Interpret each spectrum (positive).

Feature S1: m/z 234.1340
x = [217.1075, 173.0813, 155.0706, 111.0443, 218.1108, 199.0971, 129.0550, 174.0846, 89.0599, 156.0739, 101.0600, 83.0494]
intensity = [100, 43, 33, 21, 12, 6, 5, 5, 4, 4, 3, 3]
Ion formula C10H20NO5+; adduct and structure open. Estimated probability 1.00. Observed at 2.7 min.
Annotated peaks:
89.0599 = C4H9O2+
111.0443 = C6H7O2+
129.0550 = C6H9O3+
155.0706 = C8H11O3+ (C2H9NO2 lost)
173.0813 = C8H13O4+ (C2H7NO lost)
199.0971 = C10H15O4+ (H2O + NH3 lost)
217.1075 = C10H17O5+ (NH3 lost)

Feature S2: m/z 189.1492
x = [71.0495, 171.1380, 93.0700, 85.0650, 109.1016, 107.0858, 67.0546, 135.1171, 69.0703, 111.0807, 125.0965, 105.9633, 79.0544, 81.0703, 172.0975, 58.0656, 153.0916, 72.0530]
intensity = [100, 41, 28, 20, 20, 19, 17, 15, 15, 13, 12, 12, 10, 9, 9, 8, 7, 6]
Likely formula C10H20O3 ([M+H]+, ion C10H21O3+). Estimated probability 0.96. Observed at 2.4 min.
Ranked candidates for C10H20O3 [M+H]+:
10-Hydroxydecanoic acid, O=C(O)CCCCCCCCCO 0.06
2,6-Dimethyl-7-octene-2,3,6-triol, C=CC(C)(O)CCC(O)C(C)(C)O 0.04
none of these 0.90
Annotated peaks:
67.0546 = C5H7+
69.0703 = C5H9+
71.0495 = C4H7O+
79.0544 = C6H7+
81.0703 = C6H9+
85.0650 = C5H9O+
93.0700 = C7H9+ (C3H12O3 lost)
107.0858 = C8H11+ (C2H10O3 lost)
109.1016 = C8H13+ (C2H8O3 lost)
111.0807 = C7H11O+ (C3H10O2 lost)
125.0965 = C8H13O+ (C2H8O2 lost)
135.1171 = C10H15+ (3 H2O lost)
171.1380 = C10H19O2+ (H2O lost)

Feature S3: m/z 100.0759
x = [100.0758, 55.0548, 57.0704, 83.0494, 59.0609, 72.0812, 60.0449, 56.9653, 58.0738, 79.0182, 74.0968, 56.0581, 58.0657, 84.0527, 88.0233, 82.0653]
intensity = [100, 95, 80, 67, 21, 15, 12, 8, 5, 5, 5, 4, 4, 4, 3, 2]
Ion formula C5H10NO+; adduct and structure open. Estimated probability 1.00. Observed at 3.2 min.
Annotated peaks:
55.0548 = C4H7+ (CH3NO lost)
57.0704 = C4H9+ (HNCO lost)
58.0657 = C3H8N+ (C2H2O lost)
60.0449 = C2H6NO+ (C3H4 lost)
72.0812 = C4H10N+ (CO lost)
83.0494 = C5H7O+ (NH3 lost)
100.0758 = C5H10NO+ precursor

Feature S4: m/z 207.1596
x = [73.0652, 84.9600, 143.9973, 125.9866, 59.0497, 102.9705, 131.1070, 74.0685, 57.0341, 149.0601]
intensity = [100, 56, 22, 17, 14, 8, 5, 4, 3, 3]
Likely formula C10H22O4 ([M+H]+, ion C10H23O4+). Estimated probability 0.96. Observed at 2.7 min.
Ranked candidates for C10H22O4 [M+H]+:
COCC(C)OCC(C)OCC(C)O 0.48
2-[2-(2-methoxypropoxy)propoxy]propan-1-ol, COC(C)COC(C)COC(C)CO 0.11
2-[1-(1-methoxypropan-2-yloxy)propan-2-yloxy]propan-1-ol, COCC(C)OCC(C)OC(C)CO 0.04
1-[1-(2-methoxypropoxy)propan-2-yloxy]propan-2-ol, COC(C)COCC(C)OCC(C)O 0.04
none of these 0.33
Annotated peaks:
59.0497 = C3H7O+
73.0652 = C4H9O+
131.1070 = C7H15O2+ (C3H8O2 lost)

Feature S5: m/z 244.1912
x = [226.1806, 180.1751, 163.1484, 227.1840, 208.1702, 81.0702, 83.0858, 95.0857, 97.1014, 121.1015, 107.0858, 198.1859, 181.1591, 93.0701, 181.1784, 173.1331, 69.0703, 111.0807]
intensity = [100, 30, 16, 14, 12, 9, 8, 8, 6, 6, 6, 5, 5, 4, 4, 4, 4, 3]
Likely formula C13H25NO3 ([M+H]+, ion C13H26NO3+). Estimated probability 0.98. Observed at 3.8 min.
Ranked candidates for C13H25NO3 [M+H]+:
13-amino-13-oxotridecanoic acid, NC(=O)CCCCCCCCCCCC(=O)O (in silico) 0.21
none of these 0.79
Annotated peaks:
81.0702 = C6H9+
83.0858 = C6H11+
93.0701 = C7H9+
95.0857 = C7H11+
97.1014 = C7H13+
107.0858 = C8H11+
121.1015 = C9H13+
163.1484 = C12H19+ (CH7NO3 lost)
180.1751 = C12H22N+ (CH2O2 + H2O lost)
181.1591 = C12H21O+ (CH5NO2 lost)
198.1859 = C12H24NO+ (CH2O2 lost)
208.1702 = C13H22NO+ (2 H2O lost)
226.1806 = C13H24NO2+ (H2O lost)

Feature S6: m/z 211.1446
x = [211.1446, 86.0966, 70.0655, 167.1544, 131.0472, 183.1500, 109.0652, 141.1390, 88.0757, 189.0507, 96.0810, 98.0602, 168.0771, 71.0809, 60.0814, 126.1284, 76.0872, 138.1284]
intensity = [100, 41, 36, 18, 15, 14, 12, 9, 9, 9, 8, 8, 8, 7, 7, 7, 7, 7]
Ion formula C11H19N2O2+; adduct and structure open. Estimated probability 0.99. Observed at 2.4 min.
Ranked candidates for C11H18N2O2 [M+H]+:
Cyclo(proline-leucine), CC(C)CC1NC(=O)C2CCCN2C1=O 0.34
none of these 0.66
Annotated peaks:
60.0814 = C3H10N+
70.0655 = C4H8N+
86.0966 = C5H12N+
88.0757 = C4H10NO+
96.0810 = C6H10N+
98.0602 = C5H8NO+
109.0652 = C7H9O+
126.1284 = C8H16N+ (C3H3NO2 lost)
138.1284 = C9H16N+ (C2H3NO2 lost)
141.1390 = C8H17N2+ (C3H2O2 lost)
167.1544 = C10H19N2+ (CO2 lost)
183.1500 = C10H19N2O+ (CO lost)
211.1446 = C11H19N2O2+ precursor

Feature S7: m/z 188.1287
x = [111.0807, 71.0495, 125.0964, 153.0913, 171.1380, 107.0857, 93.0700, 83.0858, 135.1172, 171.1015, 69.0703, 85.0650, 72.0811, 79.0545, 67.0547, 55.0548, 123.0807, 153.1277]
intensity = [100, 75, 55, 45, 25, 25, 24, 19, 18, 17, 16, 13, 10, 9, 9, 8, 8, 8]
Ion formula C9H18NO3+; adduct and structure open. Estimated probability 0.96. Observed at 2.5 min.
Annotated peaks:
55.0548 = C4H7+
67.0547 = C5H7+
69.0703 = C5H9+
71.0495 = C4H7O+
72.0811 = C4H10N+
79.0545 = C6H7+
83.0858 = C6H11+
85.0650 = C5H9O+
93.0700 = C7H9+ (C2H9NO3 lost)
107.0857 = C8H11+ (CH7NO3 lost)
111.0807 = C7H11O+ (C2H7NO2 lost)
123.0807 = C8H11O+ (CH7NO2 lost)
125.0964 = C8H13O+ (CH5NO2 lost)
153.0913 = C9H13O2+ (H2O + NH3 lost)
171.1015 = C9H15O3+ (NH3 lost)

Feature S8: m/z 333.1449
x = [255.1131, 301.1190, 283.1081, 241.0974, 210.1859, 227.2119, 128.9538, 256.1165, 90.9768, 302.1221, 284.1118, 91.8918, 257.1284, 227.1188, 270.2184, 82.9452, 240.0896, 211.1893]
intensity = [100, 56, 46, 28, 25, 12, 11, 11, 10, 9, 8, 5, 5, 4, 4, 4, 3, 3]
Likely formula C17H20N2O5 ([M+H]+, ion C17H21N2O5+). Estimated probability 0.99. Observed at 3.3 min.
Annotated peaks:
241.0974 = C14H13N2O2+ (C3H8O3 lost)
255.1131 = C15H15N2O2+ (C2H6O3 lost)
257.1284 = C15H17N2O2+ (C2H4O3 lost)
283.1081 = C16H15N2O3+ (CH6O2 lost)
301.1190 = C16H17N2O4+ (CH4O lost)

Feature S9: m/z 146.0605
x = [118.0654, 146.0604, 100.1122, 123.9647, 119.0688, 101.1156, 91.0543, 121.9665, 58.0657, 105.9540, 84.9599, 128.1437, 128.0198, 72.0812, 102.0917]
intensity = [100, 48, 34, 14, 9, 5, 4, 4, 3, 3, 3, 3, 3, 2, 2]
Ion formula C9H8NO+; adduct and structure open. Likely class: Indoles and derivatives. Estimated probability 1.00. Observed at 2.9 min.
Annotated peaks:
91.0543 = C7H7+ (C2HNO lost)
118.0654 = C8H8N+ (CO lost)
146.0604 = C9H8NO+ precursor

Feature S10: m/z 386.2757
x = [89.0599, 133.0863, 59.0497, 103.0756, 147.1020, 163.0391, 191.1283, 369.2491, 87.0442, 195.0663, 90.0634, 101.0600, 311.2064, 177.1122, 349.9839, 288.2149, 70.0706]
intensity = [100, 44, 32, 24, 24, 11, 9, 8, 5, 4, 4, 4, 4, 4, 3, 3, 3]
Likely formula C17H36O8 ([M+NH4]+, ion C17H40NO8+). Likely class: Organooxygen compounds. Estimated probability 0.98. Observed at 2.8 min.
Annotated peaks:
59.0497 = C3H7O+
87.0442 = C4H7O2+
89.0599 = C4H9O2+
103.0756 = C5H11O2+
133.0863 = C6H13O3+
147.1020 = C7H15O3+
191.1283 = C9H19O4+
369.2491 = C17H37O8+ (NH3 lost)

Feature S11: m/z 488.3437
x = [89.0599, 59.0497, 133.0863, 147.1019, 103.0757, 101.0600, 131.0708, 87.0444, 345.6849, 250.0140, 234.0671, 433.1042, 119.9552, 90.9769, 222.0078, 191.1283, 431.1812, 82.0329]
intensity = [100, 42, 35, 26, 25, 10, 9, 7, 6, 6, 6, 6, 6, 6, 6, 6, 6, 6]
Likely formula C22H46O10 ([M+NH4]+, ion C22H50NO10+). Estimated probability 0.96. Observed at 3.1 min.
Ranked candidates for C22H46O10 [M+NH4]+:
CCCOCCOCCOCCOCCOCCOCCOCCOCCOCCOC 0.28
COCCOCCOCCOCCOCCOCCOCCOCCOCCOC(C)C 0.11
none of these 0.61
Annotated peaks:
59.0497 = C3H7O+
87.0444 = C4H7O2+
89.0599 = C4H9O2+
101.0600 = C5H9O2+
103.0757 = C5H11O2+
131.0708 = C6H11O3+
133.0863 = C6H13O3+
147.1019 = C7H15O3+
191.1283 = C9H19O4+

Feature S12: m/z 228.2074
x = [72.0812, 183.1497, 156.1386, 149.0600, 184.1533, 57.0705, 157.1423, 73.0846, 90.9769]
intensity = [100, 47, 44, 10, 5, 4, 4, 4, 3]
Ion formula C12H26N3O+; adduct and structure open. Estimated probability 0.92. Observed at 3.2 min.
Annotated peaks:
57.0705 = C4H9+
72.0812 = C4H10N+
156.1386 = C9H18NO+ (C3H8N2 lost)
183.1497 = C10H19N2O+ (C2H7N lost)

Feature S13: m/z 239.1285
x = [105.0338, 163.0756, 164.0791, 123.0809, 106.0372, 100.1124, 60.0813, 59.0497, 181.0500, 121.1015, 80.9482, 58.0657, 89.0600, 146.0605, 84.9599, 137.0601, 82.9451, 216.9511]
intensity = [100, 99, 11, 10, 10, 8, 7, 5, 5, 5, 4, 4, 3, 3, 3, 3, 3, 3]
Likely formula C13H18O4 ([M+H]+, ion C13H19O4+). Estimated probability 0.94. Observed at 3.8 min.
Ranked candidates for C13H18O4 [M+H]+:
2-[2-(2-methoxyethoxy)ethoxy]-1-phenylethanone, COCCOCCOCC(=O)c1ccccc1 0.14
1-(2-hydroxypropoxy)propan-2-yl benzoate, CC(O)COCC(C)OC(=O)c1ccccc1 0.09
none of these 0.77
Annotated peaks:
59.0497 = C3H7O+
105.0338 = C7H5O+
121.1015 = C9H13+
123.0809 = C8H11O+
163.0756 = C10H11O2+ (C3H8O2 lost)
181.0500 = C9H9O4+ (C4H10 lost)

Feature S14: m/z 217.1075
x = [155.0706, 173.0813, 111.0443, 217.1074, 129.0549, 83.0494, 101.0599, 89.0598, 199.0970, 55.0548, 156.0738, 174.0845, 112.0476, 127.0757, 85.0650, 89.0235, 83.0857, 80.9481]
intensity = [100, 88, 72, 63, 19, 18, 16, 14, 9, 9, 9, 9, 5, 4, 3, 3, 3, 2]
Ion formula C10H17O5+; adduct and structure open. Estimated probability 0.99. Observed at 2.7 min.
Annotated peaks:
55.0548 = C4H7+
83.0494 = C5H7O+
89.0598 = C4H9O2+
101.0599 = C5H9O2+
111.0443 = C6H7O2+
127.0757 = C7H11O2+ (C3H6O3 lost)
129.0549 = C6H9O3+ (C4H8O2 lost)
155.0706 = C8H11O3+ (C2H6O2 lost)
173.0813 = C8H13O4+ (C2H4O lost)
199.0970 = C10H15O4+ (H2O lost)
217.1074 = C10H17O5+ precursor

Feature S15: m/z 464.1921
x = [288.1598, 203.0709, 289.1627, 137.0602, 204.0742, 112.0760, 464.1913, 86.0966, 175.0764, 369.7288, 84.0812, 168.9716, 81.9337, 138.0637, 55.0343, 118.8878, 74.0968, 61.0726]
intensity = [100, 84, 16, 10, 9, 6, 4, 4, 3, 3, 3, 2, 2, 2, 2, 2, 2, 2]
Likely formula C23H29NO9 ([M+H]+, ion C23H30NO9+). Estimated probability 0.97. Observed at 3.4 min.
Ranked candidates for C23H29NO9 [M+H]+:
COc1cc(C=CC=CC(=O)N2CCCCC2)ccc1OC1OC(C(=O)O)C(O)C(O)C1O (in silico) 0.21
COc1ccc(C=CC=CC(=O)N2CCCCC2)cc1OC1OC(C(=O)O)C(O)C(O)C1O (in silico) 0.03
none of these 0.76
Annotated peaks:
86.0966 = C5H12N+
112.0760 = C6H10NO+
137.0602 = C8H9O2+
203.0709 = C12H11O3+
288.1598 = C17H22NO3+
464.1913 = C23H30NO9+ precursor

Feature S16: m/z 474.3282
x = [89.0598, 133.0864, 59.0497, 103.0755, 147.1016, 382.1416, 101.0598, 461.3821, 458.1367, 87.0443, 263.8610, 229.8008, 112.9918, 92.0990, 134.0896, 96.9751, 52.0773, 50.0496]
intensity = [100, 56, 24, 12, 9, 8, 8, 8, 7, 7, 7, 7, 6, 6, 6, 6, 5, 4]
Likely formula C21H44O10 ([M+NH4]+, ion C21H48NO10+). Estimated probability 0.96. Observed at 3.0 min.
Ranked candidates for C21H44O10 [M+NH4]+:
CCOCCOCCOCCOCCOCCOCCOCCOCCOCCOC 0.12
none of these 0.88
Annotated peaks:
59.0497 = C3H7O+
87.0443 = C4H7O2+
89.0598 = C4H9O2+
101.0598 = C5H9O2+
103.0755 = C5H11O2+
133.0864 = C6H13O3+
147.1016 = C7H15O3+

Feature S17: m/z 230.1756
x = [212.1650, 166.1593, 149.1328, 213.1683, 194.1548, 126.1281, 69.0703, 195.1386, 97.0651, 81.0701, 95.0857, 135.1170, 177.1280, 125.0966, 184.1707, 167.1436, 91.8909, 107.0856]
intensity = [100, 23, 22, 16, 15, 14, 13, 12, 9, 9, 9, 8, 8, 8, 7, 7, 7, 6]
Likely formula C12H23NO3 ([M+H]+, ion C12H24NO3+). Likely class: Fatty Acyls. Estimated probability 0.93. Observed at 3.5 min.
Ranked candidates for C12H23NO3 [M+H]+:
12-amino-12-oxododecanoic acid, NC(=O)CCCCCCCCCCC(=O)O (in silico) 0.21
none of these 0.79
Annotated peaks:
69.0703 = C5H9+
81.0701 = C6H9+
95.0857 = C7H11+
97.0651 = C6H9O+
107.0856 = C8H11+
125.0966 = C8H13O+
126.1281 = C8H16N+
135.1170 = C10H15+ (C2H9NO3 lost)
149.1328 = C11H17+ (CH7NO3 lost)
166.1593 = C11H20N+ (CH2O2 + H2O lost)
167.1436 = C11H19O+ (CH5NO2 lost)
177.1280 = C12H17O+ (2 H2O + NH3 lost)
184.1707 = C11H22NO+ (CH2O2 lost)
194.1548 = C12H20NO+ (2 H2O lost)
195.1386 = C12H19O2+ (H2O + NH3 lost)
212.1650 = C12H22NO2+ (H2O lost)

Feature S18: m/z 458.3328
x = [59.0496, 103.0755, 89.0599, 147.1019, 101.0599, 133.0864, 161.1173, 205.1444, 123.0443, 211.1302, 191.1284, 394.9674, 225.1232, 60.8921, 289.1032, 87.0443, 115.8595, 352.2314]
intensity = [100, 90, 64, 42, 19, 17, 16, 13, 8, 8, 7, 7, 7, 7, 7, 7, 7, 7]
Likely formula C21H44O9 ([M+NH4]+, ion C21H48NO9+). Estimated probability 0.96. Observed at 3.3 min.
Ranked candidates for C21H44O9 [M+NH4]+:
CCCCOCCOCCOCCOCCOCCOCCOCCOCCOC 0.17
none of these 0.83
Annotated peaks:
59.0496 = C3H7O+
87.0443 = C4H7O2+
89.0599 = C4H9O2+
101.0599 = C5H9O2+
103.0755 = C5H11O2+
123.0443 = C7H7O2+
133.0864 = C6H13O3+
147.1019 = C7H15O3+
161.1173 = C8H17O3+
191.1284 = C9H19O4+
205.1444 = C10H21O4+

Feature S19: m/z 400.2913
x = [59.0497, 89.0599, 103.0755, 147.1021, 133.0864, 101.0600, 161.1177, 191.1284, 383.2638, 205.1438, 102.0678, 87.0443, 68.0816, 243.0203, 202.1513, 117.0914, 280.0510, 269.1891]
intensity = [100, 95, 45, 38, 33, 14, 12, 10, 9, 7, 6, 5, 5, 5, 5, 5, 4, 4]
Likely formula C18H38O8 ([M+NH4]+, ion C18H42NO8+). Likely class: Organooxygen compounds. Estimated probability 0.99. Observed at 3.0 min.
Annotated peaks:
59.0497 = C3H7O+
87.0443 = C4H7O2+
89.0599 = C4H9O2+
101.0600 = C5H9O2+
103.0755 = C5H11O2+
117.0914 = C6H13O2+
133.0864 = C6H13O3+
147.1021 = C7H15O3+
161.1177 = C8H17O3+
191.1284 = C9H19O4+
205.1438 = C10H21O4+
383.2638 = C18H39O8+ (NH3 lost)

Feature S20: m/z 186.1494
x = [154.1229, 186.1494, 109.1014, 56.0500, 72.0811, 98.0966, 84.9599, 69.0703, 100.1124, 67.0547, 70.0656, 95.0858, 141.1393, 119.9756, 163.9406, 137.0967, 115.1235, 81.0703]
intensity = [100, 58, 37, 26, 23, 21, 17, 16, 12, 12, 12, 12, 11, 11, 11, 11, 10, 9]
Likely formula C10H19NO2 ([M+H]+, ion C10H20NO2+). Estimated probability 0.92. Observed at 3.1 min.
Ranked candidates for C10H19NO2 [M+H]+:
methyl 2-[1-(aminomethyl)cyclohexyl]acetate, COC(=O)CC1(CN)CCCCC1 0.23
none of these 0.77
Annotated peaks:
56.0500 = C3H6N+
67.0547 = C5H7+
69.0703 = C5H9+
70.0656 = C4H8N+
72.0811 = C4H10N+
81.0703 = C6H9+
95.0858 = C7H11+ (C3H9NO2 lost)
98.0966 = C6H12N+ (C4H8O2 lost)
100.1124 = C6H14N+ (C4H6O2 lost)
109.1014 = C8H13+ (C2H7NO2 lost)
137.0967 = C9H13O+ (CH7NO lost)
154.1229 = C9H16NO+ (CH4O lost)
186.1494 = C10H20NO2+ precursor

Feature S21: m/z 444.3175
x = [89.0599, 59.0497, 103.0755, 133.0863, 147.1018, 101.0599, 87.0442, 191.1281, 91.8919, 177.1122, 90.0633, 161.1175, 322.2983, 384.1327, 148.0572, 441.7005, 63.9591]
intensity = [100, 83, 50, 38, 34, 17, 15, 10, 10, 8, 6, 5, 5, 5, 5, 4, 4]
Likely formula C20H42O9 ([M+NH4]+, ion C20H46NO9+). Estimated probability 0.98. Observed at 3.1 min.
Annotated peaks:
59.0497 = C3H7O+
87.0442 = C4H7O2+
89.0599 = C4H9O2+
101.0599 = C5H9O2+
103.0755 = C5H11O2+
133.0863 = C6H13O3+
147.1018 = C7H15O3+
161.1175 = C8H17O3+
177.1122 = C8H17O4+
191.1281 = C9H19O4+

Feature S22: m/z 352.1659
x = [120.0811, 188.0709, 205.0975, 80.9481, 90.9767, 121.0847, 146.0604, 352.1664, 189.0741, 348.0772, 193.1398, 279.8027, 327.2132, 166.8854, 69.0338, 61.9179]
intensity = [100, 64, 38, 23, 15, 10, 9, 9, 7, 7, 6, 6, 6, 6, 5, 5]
H-phe-trp-oh, NC(Cc1ccccc1)C(=O)NC(Cc1c[nH]c2ccccc12)C(=O)O or a close isomer (C20H21N3O3, [M+H]+). Likely class: Carboxylic acids and derivatives. Estimated probability 0.98. Observed at 2.9 min.
Ranked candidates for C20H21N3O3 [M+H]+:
H-phe-trp-oh, NC(Cc1ccccc1)C(=O)NC(Cc1c[nH]c2ccccc12)C(=O)O 0.98
none of these 0.02
Annotated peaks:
69.0338 = C4H5O+
120.0811 = C8H10N+
146.0604 = C9H8NO+
188.0709 = C11H10NO2+
205.0975 = C11H13N2O2+
352.1664 = C20H22N3O3+ precursor

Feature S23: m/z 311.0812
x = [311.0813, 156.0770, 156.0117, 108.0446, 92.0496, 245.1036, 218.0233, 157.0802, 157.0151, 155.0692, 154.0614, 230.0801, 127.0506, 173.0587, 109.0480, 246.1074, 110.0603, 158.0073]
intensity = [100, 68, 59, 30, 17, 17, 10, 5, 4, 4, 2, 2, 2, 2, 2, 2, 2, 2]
[M+H]+ of Sulfadimethoxine (C12H14N4O4S); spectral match. COc1cc(NS(=O)(=O)c2ccc(N)cc2)nc(OC)n1 Could also be Sulfadoxine (COc1ncnc(NS(=O)(=O)c2ccc(N)cc2)c1OC). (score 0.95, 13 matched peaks). Observed at 3.4 min.
Annotated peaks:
92.0496 = C6H6N+
108.0446 = C6H6NO+
110.0603 = C6H8NO+
127.0506 = C5H7N2O2+
154.0614 = C6H8N3O2+
156.0117 = C6H6NO2S+
156.0770 = C6H10N3O2+
218.0233 = C6H8N3O4S+ (C6H7N lost)
245.1036 = C12H13N4O2+ (H2O2S lost)
311.0813 = C12H15N4O4S+ precursor

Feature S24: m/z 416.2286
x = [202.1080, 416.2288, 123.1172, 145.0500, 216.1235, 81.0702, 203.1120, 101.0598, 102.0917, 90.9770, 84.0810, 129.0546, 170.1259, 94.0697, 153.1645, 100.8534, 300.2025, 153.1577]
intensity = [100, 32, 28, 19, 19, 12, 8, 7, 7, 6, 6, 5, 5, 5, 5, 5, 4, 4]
Likely formula C20H33NO8 ([M+H]+, ion C20H34NO8+). Estimated probability 0.90. Observed at 2.6 min.
Ranked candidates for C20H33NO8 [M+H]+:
COC(=O)CCC(=O)OC1CC(C)(C)N(CCOC(=O)CCC(=O)O)C(C)(C)C1 (in silico) 0.21
none of these 0.79
Annotated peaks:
81.0702 = C6H9+
84.0810 = C5H10N+
101.0598 = C5H9O2+
102.0917 = C5H12NO+
123.1172 = C9H15+
129.0546 = C6H9O3+
145.0500 = C6H9O4+
153.1645 = C11H21+
202.1080 = C9H16NO4+
216.1235 = C10H18NO4+
416.2288 = C20H34NO8+ precursor

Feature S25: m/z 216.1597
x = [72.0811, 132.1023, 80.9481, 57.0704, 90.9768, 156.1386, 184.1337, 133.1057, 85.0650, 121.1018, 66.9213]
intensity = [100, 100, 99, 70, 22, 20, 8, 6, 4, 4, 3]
Likely formula C11H21NO3 ([M+H]+, ion C11H22NO3+). Estimated probability 0.98. Observed at 3.4 min.
Annotated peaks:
57.0704 = C4H9+
72.0811 = C4H10N+
85.0650 = C5H9O+
132.1023 = C6H14NO2+ (C5H8O lost)
156.1386 = C9H18NO+ (C2H4O2 lost)
184.1337 = C10H18NO2+ (CH4O lost)

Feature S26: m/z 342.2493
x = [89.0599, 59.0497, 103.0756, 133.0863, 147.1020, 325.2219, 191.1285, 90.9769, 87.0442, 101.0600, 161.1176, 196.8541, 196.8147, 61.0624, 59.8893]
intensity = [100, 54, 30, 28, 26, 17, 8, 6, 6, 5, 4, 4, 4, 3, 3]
Likely formula C15H32O7 ([M+NH4]+, ion C15H36NO7+). Likely class: Organooxygen compounds. Estimated probability 1.00. Observed at 2.7 min.
Ranked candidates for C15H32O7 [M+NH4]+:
CCOCCOCCOCCOCCOCCOCCOC 0.11
COCCOCCCOCCOCCOCCOCCOC (in silico) 0.08
OCCCOCCCOCCCOCCOCCOCCO (in silico) 0.03
none of these 0.78
Annotated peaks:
59.0497 = C3H7O+
87.0442 = C4H7O2+
89.0599 = C4H9O2+
101.0600 = C5H9O2+
103.0756 = C5H11O2+
133.0863 = C6H13O3+
147.1020 = C7H15O3+
325.2219 = C15H33O7+ (NH3 lost)

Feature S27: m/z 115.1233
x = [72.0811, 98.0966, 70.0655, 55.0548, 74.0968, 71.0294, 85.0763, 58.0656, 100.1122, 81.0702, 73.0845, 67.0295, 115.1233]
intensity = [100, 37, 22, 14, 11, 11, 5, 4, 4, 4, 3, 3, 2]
Likely formula C6H14N2 ([M+H]+, ion C6H15N2+). Estimated probability 0.93. Observed at 3.4 min.
Ranked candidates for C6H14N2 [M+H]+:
2-(butylideneamino)ethanamine, CCCC=NCCN 0.11
2,3-dimethylpiperazine, CC1NCCNC1C 0.03
none of these 0.86
Annotated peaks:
55.0548 = C4H7+ (C2H8N2 lost)
58.0656 = C3H8N+ (C3H7N lost)
70.0655 = C4H8N+ (C2H7N lost)
72.0811 = C4H10N+ (C2H5N lost)
74.0968 = C4H12N+ (C2H3N lost)
85.0763 = C4H9N2+ (C2H6 lost)
98.0966 = C6H12N+ (NH3 lost)
115.1233 = C6H15N2+ precursor

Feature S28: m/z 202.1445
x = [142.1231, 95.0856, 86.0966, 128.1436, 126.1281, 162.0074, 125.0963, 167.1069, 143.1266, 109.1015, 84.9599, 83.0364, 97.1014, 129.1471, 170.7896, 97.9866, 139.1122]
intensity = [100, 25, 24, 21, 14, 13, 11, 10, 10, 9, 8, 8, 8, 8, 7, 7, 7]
Ion formula C10H20NO3+; adduct and structure open. Estimated probability 0.96. Observed at 3.1 min.
Annotated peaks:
86.0966 = C5H12N+
95.0856 = C7H11+
97.1014 = C7H13+
109.1015 = C8H13+ (C2H7NO3 lost)
125.0963 = C8H13O+ (C2H7NO2 lost)
126.1281 = C8H16N+ (C2H4O3 lost)
128.1436 = C8H18N+ (C2H2O3 lost)
139.1122 = C9H15O+ (CH5NO2 lost)
142.1231 = C8H16NO+ (C2H4O2 lost)
167.1069 = C10H15O2+ (H2O + NH3 lost)

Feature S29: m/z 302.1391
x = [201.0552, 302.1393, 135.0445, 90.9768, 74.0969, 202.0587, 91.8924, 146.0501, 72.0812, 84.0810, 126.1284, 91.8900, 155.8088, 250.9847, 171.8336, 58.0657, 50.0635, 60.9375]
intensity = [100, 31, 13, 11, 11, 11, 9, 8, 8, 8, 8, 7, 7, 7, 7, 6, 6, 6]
Likely formula C17H19NO4 ([M+H]+, ion C17H20NO4+). Likely class: Benzodioxoles. Estimated probability 0.91. Observed at 3.7 min.
Ranked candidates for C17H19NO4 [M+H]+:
O=C(C=CC=Cc1ccc2c(c1)OCO2)N1CCC(O)CC1 0.15
O=C(C=CC=Cc1ccc2c(c1)OCO2)N1CCCC(O)C1 0.05
O=C(C=CC=Cc1ccc2c(c1)OCO2)NCC1CCCO1 (in silico) 0.03
none of these 0.77
Annotated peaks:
58.0657 = C3H8N+
72.0812 = C4H10N+
74.0969 = C4H12N+
84.0810 = C5H10N+
135.0445 = C8H7O2+
201.0552 = C12H9O3+
302.1393 = C17H20NO4+ precursor

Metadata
Species: Homo sapiens
Mass spectrometer: Q Exactive
Material: serum
Data set: U19 T1000 Serum Untargeted Metabolomics
